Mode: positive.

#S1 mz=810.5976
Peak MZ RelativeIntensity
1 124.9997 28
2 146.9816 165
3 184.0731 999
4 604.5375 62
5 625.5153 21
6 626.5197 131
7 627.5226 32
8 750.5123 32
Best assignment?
Likely formula C46H84NO8P ([M+H]+, ion C46H85NO8P+). Class: Glycerophospholipids. Estimated probability 0.99. Eluted at 20.9 min.
Fragment ions: 184.0731 C5H15NO4P+

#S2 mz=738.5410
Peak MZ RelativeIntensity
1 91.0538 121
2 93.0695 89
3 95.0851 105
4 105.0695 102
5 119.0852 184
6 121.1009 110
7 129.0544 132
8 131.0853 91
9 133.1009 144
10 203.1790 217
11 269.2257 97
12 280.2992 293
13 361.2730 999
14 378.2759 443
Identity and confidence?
Ion formula C42H77NO7P+; adduct and structure open. Estimated probability 1.00. Eluted at 21.2 min.
Fragment ions: 378.2759 C19H41NO4P+; 361.2730 C23H37O3+; 280.2992 C19H38N+; 269.2257 C20H29+; 203.1790 C15H23+; 133.1009 C10H13+; 131.0853 C10H11+; 129.0544 C6H9O3+; 121.1009 C9H13+; 119.0852 C9H11+; 105.0695 C8H9+; 95.0851 C7H11+; 93.0695 C7H9+; 91.0538 C7H7+

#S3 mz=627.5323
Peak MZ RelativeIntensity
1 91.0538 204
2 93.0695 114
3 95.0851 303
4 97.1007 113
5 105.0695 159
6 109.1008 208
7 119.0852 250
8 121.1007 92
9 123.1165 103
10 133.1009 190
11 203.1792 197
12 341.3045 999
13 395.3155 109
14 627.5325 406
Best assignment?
Ion formula C41H71O4+; adduct and structure open. Class: Glycerolipids. Estimated probability 0.96. Eluted at 21.3 min.
Fragment ions: 627.5325 precursor; 395.3155 C24H43O4+; 341.3045 C21H41O3+; 203.1792 C15H23+; 133.1009 C10H13+; 123.1165 C9H15+; 121.1007 C9H13+; 119.0852 C9H11+; 109.1008 C8H13+; 105.0695 C8H9+; 97.1007 C7H13+; 95.0851 C7H11+; 93.0695 C7H9+; 91.0538 C7H7+

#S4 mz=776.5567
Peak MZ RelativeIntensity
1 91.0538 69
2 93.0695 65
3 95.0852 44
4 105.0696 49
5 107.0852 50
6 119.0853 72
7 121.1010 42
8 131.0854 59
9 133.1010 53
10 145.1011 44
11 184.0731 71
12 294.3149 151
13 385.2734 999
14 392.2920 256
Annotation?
Ion formula C45H79NO7P+; adduct and structure open. Class: Glycerophospholipids. Estimated probability 1.00. Eluted at 21.5 min.
Fragment ions: 392.2920 C20H43NO4P+; 385.2734 C25H37O3+; 294.3149 C20H40N+; 184.0731 C5H15NO4P+; 145.1011 C11H13+; 133.1010 C10H13+; 131.0854 C10H11+; 121.1010 C9H13+; 119.0853 C9H11+; 107.0852 C8H11+; 105.0696 C8H9+; 95.0852 C7H11+; 93.0695 C7H9+; 91.0538 C7H7+

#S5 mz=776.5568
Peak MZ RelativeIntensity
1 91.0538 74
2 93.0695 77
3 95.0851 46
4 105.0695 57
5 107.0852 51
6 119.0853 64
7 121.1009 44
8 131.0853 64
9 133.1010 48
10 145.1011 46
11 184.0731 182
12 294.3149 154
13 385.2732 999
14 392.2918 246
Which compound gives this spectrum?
Ion formula C45H79NO7P+; adduct and structure open. Estimated probability 1.00. Eluted at 21.7 min.
Fragment ions: 392.2918 C20H43NO4P+; 385.2732 C25H37O3+; 294.3149 C20H40N+; 184.0731 C5H15NO4P+; 145.1011 C11H13+; 133.1010 C10H13+; 131.0853 C10H11+; 121.1009 C9H13+; 119.0853 C9H11+; 107.0852 C8H11+; 105.0695 C8H9+; 95.0851 C7H11+; 93.0695 C7H9+; 91.0538 C7H7+

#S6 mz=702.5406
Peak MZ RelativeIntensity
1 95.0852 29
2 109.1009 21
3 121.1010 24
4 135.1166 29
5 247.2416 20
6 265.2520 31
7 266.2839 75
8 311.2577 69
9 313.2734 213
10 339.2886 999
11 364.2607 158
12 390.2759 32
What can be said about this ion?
Likely formula C39H76NO7P ([M+H]+, ion C39H77NO7P+). Class: Glycerophospholipids. Estimated probability 0.99. Eluted at 21.8 min.
Fragment ions: 364.2607 C18H39NO4P+; 339.2886 C21H39O3+; 313.2734 C19H37O3+; 311.2577 C19H35O3+; 266.2839 C18H36N+

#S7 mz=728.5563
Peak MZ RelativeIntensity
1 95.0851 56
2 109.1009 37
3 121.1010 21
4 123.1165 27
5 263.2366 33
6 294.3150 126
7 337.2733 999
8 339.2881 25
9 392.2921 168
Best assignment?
Ion formula C41H79NO7P+; adduct and structure open. Class: Glycerophospholipids. Estimated probability 1.00. Eluted at 22.1 min.
Fragment ions: 392.2921 C20H43NO4P+; 337.2733 C21H37O3+; 294.3150 C20H40N+; 95.0851 C7H11+

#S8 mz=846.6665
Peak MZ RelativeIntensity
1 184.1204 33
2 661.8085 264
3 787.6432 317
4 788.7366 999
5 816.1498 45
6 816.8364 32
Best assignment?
Unassigned. Eluted at 22.2 min.

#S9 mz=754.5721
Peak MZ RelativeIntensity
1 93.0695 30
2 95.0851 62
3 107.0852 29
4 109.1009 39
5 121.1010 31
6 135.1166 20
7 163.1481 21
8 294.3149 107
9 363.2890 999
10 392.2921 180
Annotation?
Ion formula C43H81NO7P+; adduct and structure open. Class: Glycerophospholipids. Estimated probability 1.00. Eluted at 22.5 min.
Fragment ions: 392.2921 C20H43NO4P+; 363.2890 C23H39O3+; 294.3149 C20H40N+; 95.0851 C7H11+

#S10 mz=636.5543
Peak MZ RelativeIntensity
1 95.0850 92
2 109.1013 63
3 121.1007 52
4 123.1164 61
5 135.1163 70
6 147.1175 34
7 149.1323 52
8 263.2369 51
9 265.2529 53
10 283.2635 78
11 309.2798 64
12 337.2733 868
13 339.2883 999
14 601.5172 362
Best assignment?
Level 3: DG 18:1_18:2 | C39H70O5 | [M+NH4]+. Eluted at 22.5 min.
Fragment ions: 601.5172 C39H69O4+; 339.2883 C21H39O3+; 337.2733 C21H37O3+; 283.2635 C18H35O2+; 265.2529 C18H33O+; 263.2369 C18H31O+; 149.1323 C11H17+; 135.1163 C10H15+; 123.1164 C9H15+; 121.1007 C9H13+; 109.1013 C8H13+; 95.0850 C7H11+

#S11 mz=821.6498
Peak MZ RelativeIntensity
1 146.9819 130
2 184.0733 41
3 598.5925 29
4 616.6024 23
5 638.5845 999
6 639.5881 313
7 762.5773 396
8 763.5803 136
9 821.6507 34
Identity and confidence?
Likely formula C46H91N2O6P ([M+Na]+, ion C46H91N2NaO6P+). Class: Sphingolipids. Estimated probability 0.99. Eluted at 22.7 min.
Fragment ions: 821.6507 precursor; 762.5773 C43H82NNaO6P+; 146.9819 C2H5NaO4P+

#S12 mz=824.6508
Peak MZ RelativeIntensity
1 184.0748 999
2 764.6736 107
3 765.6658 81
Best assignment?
Likely formula C48H90NO7P ([M+H]+, ion C48H91NO7P+). Class: Glycerophospholipids. Estimated probability 0.91. Eluted at 23.0 min.
Fragment ions: 184.0748 C12H10NO+

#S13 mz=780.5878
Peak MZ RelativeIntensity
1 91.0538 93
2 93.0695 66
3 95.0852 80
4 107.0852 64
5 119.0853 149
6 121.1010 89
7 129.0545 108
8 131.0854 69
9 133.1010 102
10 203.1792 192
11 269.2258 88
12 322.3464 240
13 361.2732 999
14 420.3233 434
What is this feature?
Ion formula C45H83NO7P+; adduct and structure open. Class: Glycerophospholipids. Estimated probability 1.00. Eluted at 23.1 min.
Fragment ions: 420.3233 C22H47NO4P+; 361.2732 C23H37O3+; 322.3464 C22H44N+; 269.2258 C20H29+; 203.1792 C15H23+; 133.1010 C10H13+; 131.0854 C10H11+; 129.0545 C6H9O3+; 121.1010 C9H13+; 119.0853 C9H11+; 107.0852 C8H11+; 95.0852 C7H11+; 93.0695 C7H9+; 91.0538 C7H7+

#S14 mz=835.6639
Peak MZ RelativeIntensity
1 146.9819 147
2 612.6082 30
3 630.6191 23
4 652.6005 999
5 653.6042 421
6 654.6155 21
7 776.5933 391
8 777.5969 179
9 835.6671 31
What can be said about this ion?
[M+Na]+ of SM 42:2;O2, C47H93N2O6P. Estimated probability 1.00. Eluted at 23.2 min.
Fragment ions: 835.6671 precursor; 776.5933 C44H84NNaO6P+; 146.9819 C2H5NaO4P+

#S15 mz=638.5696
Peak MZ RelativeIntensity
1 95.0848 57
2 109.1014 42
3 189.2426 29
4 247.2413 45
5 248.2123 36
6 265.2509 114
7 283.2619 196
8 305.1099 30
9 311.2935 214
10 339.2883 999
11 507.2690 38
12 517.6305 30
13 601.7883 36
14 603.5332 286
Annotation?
diacylglycerol; DG 18:1_18:1; C39H72O5; [M+NH4]+. Eluted at 23.4 min.
Fragment ions: 603.5332 C39H71O4+; 339.2883 C21H39O3+; 311.2935 C20H39O2+; 283.2619 C18H35O2+; 247.2413 C18H31+; 109.1014 C8H13+; 95.0848 C7H11+

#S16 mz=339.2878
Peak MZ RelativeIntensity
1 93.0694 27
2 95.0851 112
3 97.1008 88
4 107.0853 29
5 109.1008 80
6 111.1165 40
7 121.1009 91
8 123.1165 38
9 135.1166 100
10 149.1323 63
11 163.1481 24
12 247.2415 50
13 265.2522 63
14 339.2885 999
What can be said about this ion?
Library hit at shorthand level: MG 18:1 | C21H40O4 | [M+H-H2O]+. Compound class: monoacylglycerol. Eluted at 23.5 min.
Fragment ions: 339.2885 precursor; 265.2522 C18H33O+; 247.2415 C18H31+; 163.1481 C12H19+; 149.1323 C11H17+; 135.1166 C10H15+; 123.1165 C9H15+; 121.1009 C9H13+; 111.1165 C8H15+; 109.1008 C8H13+; 107.0853 C8H11+; 97.1008 C7H13+; 95.0851 C7H11+; 93.0694 C7H9+

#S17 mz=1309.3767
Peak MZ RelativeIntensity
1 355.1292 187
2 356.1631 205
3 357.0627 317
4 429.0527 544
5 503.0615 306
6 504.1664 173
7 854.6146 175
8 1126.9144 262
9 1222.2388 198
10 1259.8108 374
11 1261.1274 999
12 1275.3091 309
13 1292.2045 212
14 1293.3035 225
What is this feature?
Unassigned. Eluted at 24.1 min.

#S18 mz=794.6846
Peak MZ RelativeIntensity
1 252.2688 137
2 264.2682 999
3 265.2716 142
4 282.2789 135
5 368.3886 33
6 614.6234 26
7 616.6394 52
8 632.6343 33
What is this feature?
Likely formula C48H93NO8 ([M+H-H2O]+, ion C48H92NO7+). Class: Sphingolipids. Estimated probability 0.99. Eluted at 24.4 min.
Fragment ions: 616.6394 C42H82NO+; 282.2789 C18H36NO+; 264.2682 C18H34N+; 252.2688 C17H34N+

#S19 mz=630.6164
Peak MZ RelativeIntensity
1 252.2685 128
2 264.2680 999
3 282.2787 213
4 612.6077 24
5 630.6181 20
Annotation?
Head-group and chain ions give ceramide: Cer 18:1;O2/24:1, C42H81NO3, [M+H-H2O]+. Eluted at 24.5 min.
Fragment ions: 630.6181 precursor; 282.2787 C18H36NO+; 264.2680 C18H34N+; 252.2685 C17H34N+

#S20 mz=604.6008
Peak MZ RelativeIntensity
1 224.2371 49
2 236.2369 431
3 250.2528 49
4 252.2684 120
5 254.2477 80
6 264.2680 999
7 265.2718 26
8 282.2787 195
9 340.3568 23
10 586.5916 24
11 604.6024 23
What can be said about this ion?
Lipid: Cer 40:1;O2 (C40H79NO3, [M+H-H2O]+). Only the total of carbons and double bonds is known. Eluted at 24.5 min.
Fragment ions: 604.6024 precursor; 282.2787 C18H36NO+; 264.2680 C18H34N+; 254.2477 C16H32NO+; 252.2684 C17H34N+; 250.2528 C17H32N+; 236.2369 C16H30N+; 224.2371 C15H30N+

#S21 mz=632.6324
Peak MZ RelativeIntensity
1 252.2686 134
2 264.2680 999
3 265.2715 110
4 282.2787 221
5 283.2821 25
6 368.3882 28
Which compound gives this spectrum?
Fragments are those of a ceramide. Mass fits Cer 18:1;O2/24:0, C42H83NO3, as [M+H-H2O]+. Eluted at 25.3 min.
Fragment ions: 282.2787 C18H36NO+; 264.2680 C18H34N+; 252.2686 C17H34N+

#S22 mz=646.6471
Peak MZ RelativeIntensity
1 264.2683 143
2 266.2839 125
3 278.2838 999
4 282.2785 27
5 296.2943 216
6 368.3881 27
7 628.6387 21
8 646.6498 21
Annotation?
Ion formula C43H84NO2+; adduct and structure open. Class: Sphingolipids. Estimated probability 0.99. Eluted at 25.6 min.
Fragment ions: 646.6498 precursor; 296.2943 C19H38NO+; 278.2838 C19H36N+; 266.2839 C18H36N+; 264.2683 C18H34N+

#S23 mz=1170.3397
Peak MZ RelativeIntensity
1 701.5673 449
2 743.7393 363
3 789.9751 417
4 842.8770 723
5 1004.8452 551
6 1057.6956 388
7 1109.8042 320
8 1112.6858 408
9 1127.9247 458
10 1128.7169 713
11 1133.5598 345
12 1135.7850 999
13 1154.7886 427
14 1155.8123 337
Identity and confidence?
Unassigned. Eluted at 25.6 min.

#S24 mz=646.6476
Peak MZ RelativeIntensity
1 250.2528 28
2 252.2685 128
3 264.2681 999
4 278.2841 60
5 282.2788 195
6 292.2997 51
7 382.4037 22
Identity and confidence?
Head-group and chain ions give ceramide: Cer 18:1;O2/25:0, C43H85NO3, [M+H-H2O]+. Eluted at 25.8 min.
Fragment ions: 292.2997 C20H38N+; 282.2788 C18H36NO+; 278.2841 C19H36N+; 264.2681 C18H34N+; 252.2685 C17H34N+

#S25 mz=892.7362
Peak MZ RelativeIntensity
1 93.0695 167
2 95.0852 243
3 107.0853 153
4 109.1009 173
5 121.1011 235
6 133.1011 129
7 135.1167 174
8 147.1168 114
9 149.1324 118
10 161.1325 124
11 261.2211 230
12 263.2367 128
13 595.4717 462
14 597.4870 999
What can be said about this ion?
[M+NH4]+ of TG 54:8, C57H94O6 (rule-based lipid annotation). Eluted at 26.1 min.
Fragment ions: 597.4870 C39H65O4+; 595.4717 C39H63O4+; 263.2367 C18H31O+; 261.2211 C18H29O+; 161.1325 C12H17+; 149.1324 C11H17+; 147.1168 C11H15+; 135.1167 C10H15+; 133.1011 C10H13+; 121.1011 C9H13+; 109.1009 C8H13+; 107.0853 C8H11+; 95.0852 C7H11+; 93.0695 C7H9+

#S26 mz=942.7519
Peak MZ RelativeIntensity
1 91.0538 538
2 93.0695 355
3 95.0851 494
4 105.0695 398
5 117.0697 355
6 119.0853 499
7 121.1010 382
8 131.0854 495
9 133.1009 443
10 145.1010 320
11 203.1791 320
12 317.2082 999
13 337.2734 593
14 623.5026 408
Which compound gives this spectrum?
triacylglycerol; TG 58:11; C61H96O6; [M+NH4]+. Eluted at 26.2 min.
Fragment ions: 623.5026 C41H67O4+; 337.2734 C21H37O3+; 203.1791 C15H23+; 145.1010 C11H13+; 133.1009 C10H13+; 131.0854 C10H11+; 121.1010 C9H13+; 119.0853 C9H11+; 117.0697 C9H9+; 105.0695 C8H9+; 95.0851 C7H11+; 93.0695 C7H9+; 91.0538 C7H7+

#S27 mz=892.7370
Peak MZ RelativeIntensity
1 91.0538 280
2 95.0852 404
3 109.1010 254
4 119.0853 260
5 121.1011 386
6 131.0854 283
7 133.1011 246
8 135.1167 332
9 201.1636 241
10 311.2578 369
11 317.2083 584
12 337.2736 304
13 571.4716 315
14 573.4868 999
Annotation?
[M+NH4]+ of TG 54:8, C57H94O6 (rule-based lipid annotation). Eluted at 26.3 min.
Fragment ions: 573.4868 C37H65O4+; 571.4716 C37H63O4+; 337.2736 C21H37O3+; 311.2578 C19H35O3+; 201.1636 C15H21+; 135.1167 C10H15+; 133.1011 C10H13+; 131.0854 C10H11+; 121.1011 C9H13+; 119.0853 C9H11+; 109.1010 C8H13+; 95.0852 C7H11+; 91.0538 C7H7+

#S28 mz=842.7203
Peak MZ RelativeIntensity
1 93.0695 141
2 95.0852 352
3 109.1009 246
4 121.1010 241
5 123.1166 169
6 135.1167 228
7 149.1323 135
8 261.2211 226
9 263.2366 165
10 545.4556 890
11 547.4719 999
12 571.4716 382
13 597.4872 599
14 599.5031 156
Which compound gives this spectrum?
Level 3: TG 50:5 | C53H92O6 | [M+NH4]+. Eluted at 26.4 min.
Fragment ions: 599.5031 C39H67O4+; 597.4872 C39H65O4+; 571.4716 C37H63O4+; 547.4719 C35H63O4+; 545.4556 C35H61O4+; 263.2366 C18H31O+; 261.2211 C18H29O+; 149.1323 C11H17+; 135.1167 C10H15+; 123.1166 C9H15+; 121.1010 C9H13+; 109.1009 C8H13+; 95.0852 C7H11+; 93.0695 C7H9+

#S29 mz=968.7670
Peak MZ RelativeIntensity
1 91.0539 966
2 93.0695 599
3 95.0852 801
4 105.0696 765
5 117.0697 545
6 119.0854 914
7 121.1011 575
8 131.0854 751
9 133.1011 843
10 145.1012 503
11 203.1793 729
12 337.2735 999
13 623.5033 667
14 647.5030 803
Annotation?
Level 3: TG 60:12 | C63H98O6 | [M+NH4]+. Eluted at 26.4 min.
Fragment ions: 647.5030 C43H67O4+; 623.5033 C41H67O4+; 337.2735 C21H37O3+; 203.1793 C15H23+; 145.1012 C11H13+; 133.1011 C10H13+; 131.0854 C10H11+; 121.1011 C9H13+; 119.0854 C9H11+; 117.0697 C9H9+; 105.0696 C8H9+; 95.0852 C7H11+; 93.0695 C7H9+; 91.0539 C7H7+

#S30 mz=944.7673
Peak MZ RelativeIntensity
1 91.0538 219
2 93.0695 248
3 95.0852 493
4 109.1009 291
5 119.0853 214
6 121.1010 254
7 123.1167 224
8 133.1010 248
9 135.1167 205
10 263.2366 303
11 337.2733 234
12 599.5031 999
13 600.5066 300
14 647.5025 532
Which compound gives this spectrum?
triacylglycerol; TG 58:10; C61H98O6; [M+NH4]+. Eluted at 26.5 min.
Fragment ions: 647.5025 C43H67O4+; 599.5031 C39H67O4+; 337.2733 C21H37O3+; 263.2366 C18H31O+; 135.1167 C10H15+; 133.1010 C10H13+; 123.1167 C9H15+; 121.1010 C9H13+; 119.0853 C9H11+; 109.1009 C8H13+; 95.0852 C7H11+; 93.0695 C7H9+; 91.0538 C7H7+

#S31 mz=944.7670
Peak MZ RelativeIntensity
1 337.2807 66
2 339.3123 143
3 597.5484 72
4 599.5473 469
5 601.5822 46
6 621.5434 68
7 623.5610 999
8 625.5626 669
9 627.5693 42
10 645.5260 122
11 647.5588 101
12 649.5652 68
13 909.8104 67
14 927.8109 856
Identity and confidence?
Ion formula C61H102NO6+; adduct and structure open. Estimated probability 0.90. Eluted at 26.7 min.
Fragment ions: 647.5588 C41H75O5+; 623.5610 C39H75O5+; 621.5434 C39H73O5+

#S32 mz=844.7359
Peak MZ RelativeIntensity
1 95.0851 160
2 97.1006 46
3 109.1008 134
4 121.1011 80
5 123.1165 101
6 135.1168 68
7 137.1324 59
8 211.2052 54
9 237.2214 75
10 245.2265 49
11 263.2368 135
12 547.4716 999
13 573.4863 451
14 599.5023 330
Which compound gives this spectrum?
Level 3: TG 50:4 | C53H94O6 | [M+NH4]+. Eluted at 26.8 min.
Fragment ions: 599.5023 C39H67O4+; 573.4863 C37H65O4+; 547.4716 C35H63O4+; 263.2368 C18H31O+; 245.2265 C18H29+; 237.2214 C16H29O+; 211.2052 C14H27O+; 137.1324 C10H17+; 135.1168 C10H15+; 123.1165 C9H15+; 121.1011 C9H13+; 109.1008 C8H13+; 97.1006 C7H13+; 95.0851 C7H11+

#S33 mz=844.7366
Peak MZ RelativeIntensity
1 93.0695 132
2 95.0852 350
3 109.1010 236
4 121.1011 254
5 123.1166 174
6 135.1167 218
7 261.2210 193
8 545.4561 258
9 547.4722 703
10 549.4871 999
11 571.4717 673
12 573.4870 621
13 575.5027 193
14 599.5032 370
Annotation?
triacylglycerol; TG 50:4; C53H94O6; [M+NH4]+. Eluted at 26.9 min.
Fragment ions: 599.5032 C39H67O4+; 575.5027 C37H67O4+; 573.4870 C37H65O4+; 571.4717 C37H63O4+; 549.4871 C35H65O4+; 547.4722 C35H63O4+; 545.4561 C35H61O4+; 261.2210 C18H29O+; 135.1167 C10H15+; 123.1166 C9H15+; 121.1011 C9H13+; 109.1010 C8H13+; 95.0852 C7H11+; 93.0695 C7H9+

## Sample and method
Source: Homo sapiens
MS platform: LTQ Velos ETD
Run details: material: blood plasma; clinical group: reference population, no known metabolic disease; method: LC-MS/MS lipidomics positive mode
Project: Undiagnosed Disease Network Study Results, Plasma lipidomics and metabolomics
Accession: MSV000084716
